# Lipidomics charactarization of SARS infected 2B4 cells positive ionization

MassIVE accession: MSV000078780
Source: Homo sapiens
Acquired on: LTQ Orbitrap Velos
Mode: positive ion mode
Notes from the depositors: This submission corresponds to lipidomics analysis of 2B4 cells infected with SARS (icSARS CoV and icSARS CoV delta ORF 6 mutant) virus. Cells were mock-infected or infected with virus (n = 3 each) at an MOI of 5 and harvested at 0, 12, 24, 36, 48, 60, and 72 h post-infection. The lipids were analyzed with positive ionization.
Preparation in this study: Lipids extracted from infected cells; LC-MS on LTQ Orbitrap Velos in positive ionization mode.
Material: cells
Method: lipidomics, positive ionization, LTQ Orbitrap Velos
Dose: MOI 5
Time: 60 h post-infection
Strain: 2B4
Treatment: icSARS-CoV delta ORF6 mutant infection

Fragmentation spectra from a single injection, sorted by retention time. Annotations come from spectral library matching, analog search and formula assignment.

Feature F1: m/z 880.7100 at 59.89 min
184.072 100 C5H15NO4P+
185.076 3
880.706 22 C52H99NO7P+ (precursor)
Annotation: [M+H]+ of PC O-44:4, C52H98NO7P. Confidence 1.00.

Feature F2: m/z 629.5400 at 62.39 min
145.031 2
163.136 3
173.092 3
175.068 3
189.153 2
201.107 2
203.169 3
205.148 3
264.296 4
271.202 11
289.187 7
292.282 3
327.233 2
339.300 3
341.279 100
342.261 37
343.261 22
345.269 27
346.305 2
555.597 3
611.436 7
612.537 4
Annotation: No annotation.

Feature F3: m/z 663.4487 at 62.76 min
266.283 4
294.314 4
296.329 4
368.386 2
383.138 11 C22H24O4P+
439.200 51 C26H32O4P+
495.262 100 C30H40O4P+
551.325 19 C34H48O4P+
607.387 2 C38H56O4P+
Annotation: Putatively Tris(2,4-di-tert-butylphenyl)phosphate (C42H63O4P, [M+H]+): CC(C)(C)c1ccc(OP(=O)(Oc2ccc(C(C)(C)C)cc2C(C)(C)C)Oc2ccc(C(C)(C)C)cc2C(C)(C)C)c(C(C)(C)C)c1. Belongs to Organic acids and derivatives > Organic phosphoric acids and derivatives.

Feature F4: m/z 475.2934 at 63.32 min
91.057 3
109.100 3
119.084 3
136.999 5 C3H6O4P+
155.009 4
251.045 41 C12H12O4P+
307.107 100 C16H20O4P+
363.169 97 C20H28O4P+
376.391 2
377.391 3
419.231 73 C24H36O4P+
Annotation: C28H44O4P+; most likely C28H43O4P as [M+H]+. No structure assigned. Likely class: Organic phosphoric acids and derivatives. Confidence 0.99.
Ranked candidates for C28H43O4P [M+H]+: 36% bis(2,4-ditert-butylphenyl) hydrogen phosphate, CC(C)(C)c1ccc(OP(=O)(O)Oc2ccc(C(C)(C)C)cc2C(C)(C)C)c(C(C)(C)C)c1 | 64% other

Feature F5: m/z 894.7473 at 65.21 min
91.054 11 C7H7+
93.069 11 C7H9+
95.085 33 C7H11+
97.101 13 C7H13+
105.069 8 C8H9+
107.085 7 C8H11+
109.100 25 C8H13+
111.116 8 C8H15+
117.069 11 C9H9+
119.085 11 C9H11+
121.100 20 C9H13+
123.116 13 C9H15+
131.085 15 C10H11+
133.100 8 C10H13+
135.116 14 C10H15+
137.131 7 C10H17+
145.100 10 C11H13+
159.116 9 C12H15+
171.115 8 C13H15+
184.072 7
201.162 8 C15H21+
211.204 8 C14H27O+
265.251 12 C18H33O+
285.240 9 C17H33O3+
293.224 8 C22H29+
549.483 100 C35H65O4+
595.467 17 C39H63O4+
649.513 14 C43H69O4+
Annotation: [M+NH4]+ of TG 54:7, C57H96O6 (rule-based lipid annotation). Sum composition; the individual chains are not resolved.

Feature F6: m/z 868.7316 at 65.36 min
91.054 8 C7H7+
93.069 8 C7H9+
95.085 33 C7H11+
97.100 8 C7H13+
105.069 7 C8H9+
109.100 23 C8H13+
111.116 7 C8H15+
117.069 8 C9H9+
119.085 10 C9H11+
121.100 7 C9H13+
123.116 13 C9H15+
131.084 10 C10H11+
133.100 7 C10H13+
137.131 7 C10H17+
145.100 9 C11H13+
159.116 6 C12H15+
185.131 6 C14H17+
201.162 7 C15H21+
211.204 11 C14H27O+
227.178 6 C17H23+
239.236 7 C16H31O+
285.241 8 C17H33O3+
293.225 8 C22H29+
311.234 7 C22H31O+
313.271 9 C19H37O3+
523.468 100 C33H63O4+
595.468 20 C39H63O4+
623.499 22 C41H67O4+
Annotation: [M+NH4]+ of TG 52:6, C55H94O6 (rule-based lipid annotation). Sum composition; the individual chains are not resolved.

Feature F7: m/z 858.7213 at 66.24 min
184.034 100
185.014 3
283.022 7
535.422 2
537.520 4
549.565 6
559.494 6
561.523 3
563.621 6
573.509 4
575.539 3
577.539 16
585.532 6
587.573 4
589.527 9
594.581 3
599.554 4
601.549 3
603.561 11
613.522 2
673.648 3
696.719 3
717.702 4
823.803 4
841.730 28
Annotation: No annotation.

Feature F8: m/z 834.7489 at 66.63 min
184.001 3
521.483 8
535.491 100
536.136 4
537.456 4
547.466 5 C35H63O4+
549.484 70 C35H65O4+
550.242 2
561.495 14
563.508 53
564.174 2
575.533 26
577.546 2
589.525 58
590.205 3
591.607 2
603.560 9
617.627 3
747.548 2
817.743 29 C52H99NO5+•
834.741 3 C52H100NO6+ (precursor)
Annotation: Composition C52H100NO6+; not identified further. Likely class: Glycerolipids. Confidence 1.00.

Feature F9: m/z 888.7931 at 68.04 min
93.069 2
95.085 15 C7H11+
97.101 8 C7H13+
107.085 3
109.100 10 C8H13+
111.116 5 C8H15+
121.100 12 C9H13+
123.116 6 C9H15+
135.116 13 C10H15+
137.131 4
149.131 7 C11H17+
151.147 3
163.147 3
165.162 2
233.224 3
247.240 6 C18H31+
251.235 8 C17H31O+
265.251 19 C18H33O+
283.017 3
339.287 5 C21H39O3+
575.499 9 C37H67O4+
589.515 100 C38H69O4+
590.517 3
603.531 44 C39H71O4+
617.546 8 C40H73O4+
Annotation: Level 3: TG 53:3 | C56H102O6 | [M+NH4]+.

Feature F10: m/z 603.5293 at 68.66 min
93.069 20 C7H9+
95.085 100 C7H11+
97.064 4 C6H9O+
97.101 56 C7H13+
99.080 5 C6H11O+
107.085 21 C8H11+
109.100 71 C8H13+
111.080 6 C7H11O+
111.116 26 C8H15+
113.095 5 C7H13O+
121.100 69 C9H13+
123.116 27 C9H15+
125.095 4
125.132 4
135.116 70 C10H15+
137.131 11 C10H17+
139.111 6 C9H15O+
149.131 36 C11H17+
151.147 12 C11H19+
153.126 6 C10H17O+
163.147 16 C12H19+
165.163 12 C12H21+
177.163 7 C13H21+
191.178 5 C14H23+
247.240 26 C18H31+
265.251 50 C18H33O+
339.288 3
603.531 83 C39H71O4+ (precursor)
Annotation: C39H71O4+; most likely C39H72O5 as [M+H-H2O]+. No structure assigned. Confidence 0.96.

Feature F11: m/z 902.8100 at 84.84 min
286.920 5
575.587 3
601.603 3
603.568 100 C40H75O3+
605.599 3
766.626 3
771.466 5
787.655 3
817.695 3
885.723 27
Annotation: C57H108NO6+; most likely C57H104O6 as [M+NH4]+. No structure assigned. Likely class: Glycerolipids. Confidence 0.92.
